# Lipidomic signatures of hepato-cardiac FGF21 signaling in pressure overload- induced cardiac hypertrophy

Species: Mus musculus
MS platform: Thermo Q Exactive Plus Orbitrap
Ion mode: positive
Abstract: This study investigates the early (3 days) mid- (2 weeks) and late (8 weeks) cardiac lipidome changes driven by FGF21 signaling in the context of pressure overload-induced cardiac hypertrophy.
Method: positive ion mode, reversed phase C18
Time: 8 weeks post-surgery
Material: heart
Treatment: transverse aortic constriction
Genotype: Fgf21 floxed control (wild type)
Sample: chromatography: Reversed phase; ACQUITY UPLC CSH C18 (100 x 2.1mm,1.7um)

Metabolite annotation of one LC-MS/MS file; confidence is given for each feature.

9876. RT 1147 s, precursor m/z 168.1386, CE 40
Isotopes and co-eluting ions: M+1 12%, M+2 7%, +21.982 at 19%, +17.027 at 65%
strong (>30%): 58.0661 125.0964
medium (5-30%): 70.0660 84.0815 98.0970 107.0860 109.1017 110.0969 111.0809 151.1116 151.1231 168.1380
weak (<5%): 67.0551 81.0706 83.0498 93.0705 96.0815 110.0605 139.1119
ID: Ion formula C10H18NO+; adduct and structure open. Estimated probability 0.99.
Annotated peaks: m/z 58.0661 C3H8N+; m/z 67.0551 C5H7+; m/z 70.0660 C4H8N+ (loss of C6H10O); m/z 81.0706 C6H9+ (loss of C4H9NO); m/z 83.0498 C5H7O+ (loss of C5H11N); m/z 84.0815 C5H10N+ (loss of C5H8O); m/z 93.0705 C7H9+ (loss of C3H9NO); m/z 96.0815 C6H10N+ (loss of C4H8O); m/z 98.0970 C6H12N+ (loss of C4H6O); m/z 107.0860 C8H11+ (loss of C2H7NO); m/z 109.1017 C8H13+ (loss of C2H5NO); m/z 110.0605 C6H8NO+ (loss of C4H10); m/z 110.0969 C7H12N+ (loss of C3H6O); m/z 111.0809 C7H11O+ (loss of C3H7N); m/z 125.0964 C8H13O+ (loss of C2H5N); m/z 139.1119 C9H15O+ (loss of CH3N); m/z 151.1116 C10H15O+ (loss of NH3); m/z 168.1380 C10H18NO+ precursor

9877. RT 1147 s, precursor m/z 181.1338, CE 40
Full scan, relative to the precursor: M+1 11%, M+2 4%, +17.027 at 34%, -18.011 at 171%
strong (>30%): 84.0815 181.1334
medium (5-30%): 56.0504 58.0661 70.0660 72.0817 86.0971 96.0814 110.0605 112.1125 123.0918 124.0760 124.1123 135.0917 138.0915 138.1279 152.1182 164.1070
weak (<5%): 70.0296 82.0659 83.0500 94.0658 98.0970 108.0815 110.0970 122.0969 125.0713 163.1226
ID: Ion formula C10H17N2O+; adduct and structure open. Estimated probability 0.99.
Annotated peaks: m/z 56.0504 C3H6N+; m/z 58.0661 C3H8N+; m/z 70.0296 C3H4NO+; m/z 70.0660 C4H8N+; m/z 72.0817 C4H10N+; m/z 82.0659 C5H8N+ (loss of C5H9NO); m/z 83.0500 C5H7O+ (loss of C5H10N2); m/z 84.0815 C5H10N+ (loss of C5H7NO); m/z 86.0971 C5H12N+ (loss of C5H5NO); m/z 94.0658 C6H8N+ (loss of C4H9NO); m/z 96.0814 C6H10N+ (loss of C4H7NO); m/z 98.0970 C6H12N+ (loss of C4H5NO); m/z 108.0815 C7H10N+ (loss of C3H7NO); m/z 110.0605 C6H8NO+ (loss of C4H9N); m/z 110.0970 C7H12N+ (loss of C3H5NO); m/z 112.1125 C7H14N+ (loss of C3H3NO); m/z 123.0918 C7H11N2+ (loss of C3H6O); m/z 124.0760 C7H10NO+ (loss of C3H7N); m/z 124.1123 C8H14N+ (loss of C2H3NO); m/z 125.0713 C6H9N2O+ (loss of C4H8); m/z 138.0915 C8H12NO+ (loss of C2H5N); m/z 138.1279 C9H16N+ (loss of HNCO); m/z 164.1070 C10H14NO+ (loss of NH3); m/z 181.1334 C10H17N2O+ precursor

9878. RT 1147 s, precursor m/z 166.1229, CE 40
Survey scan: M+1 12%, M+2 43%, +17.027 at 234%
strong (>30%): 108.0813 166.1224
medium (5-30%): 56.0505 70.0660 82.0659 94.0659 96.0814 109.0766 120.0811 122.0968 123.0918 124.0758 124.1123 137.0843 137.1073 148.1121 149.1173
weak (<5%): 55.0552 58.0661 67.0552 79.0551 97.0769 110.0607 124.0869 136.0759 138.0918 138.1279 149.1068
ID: Ion formula C10H16NO+; adduct and structure open. Estimated probability 1.00.
Annotated peaks: m/z 55.0552 C4H7+; m/z 56.0505 C3H6N+; m/z 58.0661 C3H8N+; m/z 67.0552 C5H7+ (loss of C5H9NO); m/z 70.0660 C4H8N+ (loss of C6H8O); m/z 79.0551 C6H7+ (loss of C4H9NO); m/z 82.0659 C5H8N+ (loss of C5H8O); m/z 94.0659 C6H8N+ (loss of C4H8O); m/z 96.0814 C6H10N+ (loss of C4H6O); m/z 108.0813 C7H10N+ (loss of C3H6O); m/z 110.0607 C6H8NO+ (loss of C4H8); m/z 124.0758 C7H10NO+ (loss of C3H6); m/z 124.1123 C8H14N+ (loss of C2H2O); m/z 136.0759 C8H10NO+ (loss of C2H6); m/z 137.0843 C8H11NO+•; m/z 138.0918 C8H12NO+ (loss of C2H4); m/z 138.1279 C9H16N+ (loss of CO); m/z 148.1121 C10H14N+ (loss of H2O); m/z 166.1224 C10H16NO+ precursor

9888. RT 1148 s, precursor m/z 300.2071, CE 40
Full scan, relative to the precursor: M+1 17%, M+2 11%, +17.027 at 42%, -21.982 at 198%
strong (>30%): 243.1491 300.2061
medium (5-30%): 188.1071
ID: Not annotated.

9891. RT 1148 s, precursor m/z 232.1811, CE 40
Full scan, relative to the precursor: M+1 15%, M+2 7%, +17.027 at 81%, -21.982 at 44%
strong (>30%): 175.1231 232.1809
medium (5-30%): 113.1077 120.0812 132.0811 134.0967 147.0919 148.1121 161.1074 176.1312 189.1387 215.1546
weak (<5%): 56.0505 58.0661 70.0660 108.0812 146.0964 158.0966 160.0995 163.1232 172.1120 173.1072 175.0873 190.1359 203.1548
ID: Ion formula C14H22N3+; adduct and structure open. Another ion of the same compound would help confirm this. Estimated probability 0.97.
Annotated peaks: m/z 56.0505 C3H6N+; m/z 58.0661 C3H8N+; m/z 70.0660 C4H8N+; m/z 108.0812 C7H10N+; m/z 113.1077 C6H13N2+; m/z 132.0811 C9H10N+; m/z 146.0964 C10H12N+ (loss of C4H10N2); m/z 147.0919 C9H11N2+ (loss of C5H11N); m/z 148.1121 C10H14N+ (loss of C4H8N2); m/z 158.0966 C11H12N+ (loss of C3H10N2); m/z 161.1074 C10H13N2+ (loss of C4H9N); m/z 163.1232 C10H15N2+ (loss of C4H7N); m/z 175.1231 C11H15N2+ (loss of C3H7N); m/z 176.1312 C11H16N2+•; m/z 189.1387 C12H17N2+ (loss of C2H5N); m/z 190.1359 C11H16N3+ (loss of C3H6); m/z 203.1548 C13H19N2+ (loss of CH3N); m/z 215.1546 C14H19N2+ (loss of NH3); m/z 232.1809 C14H22N3+ precursor
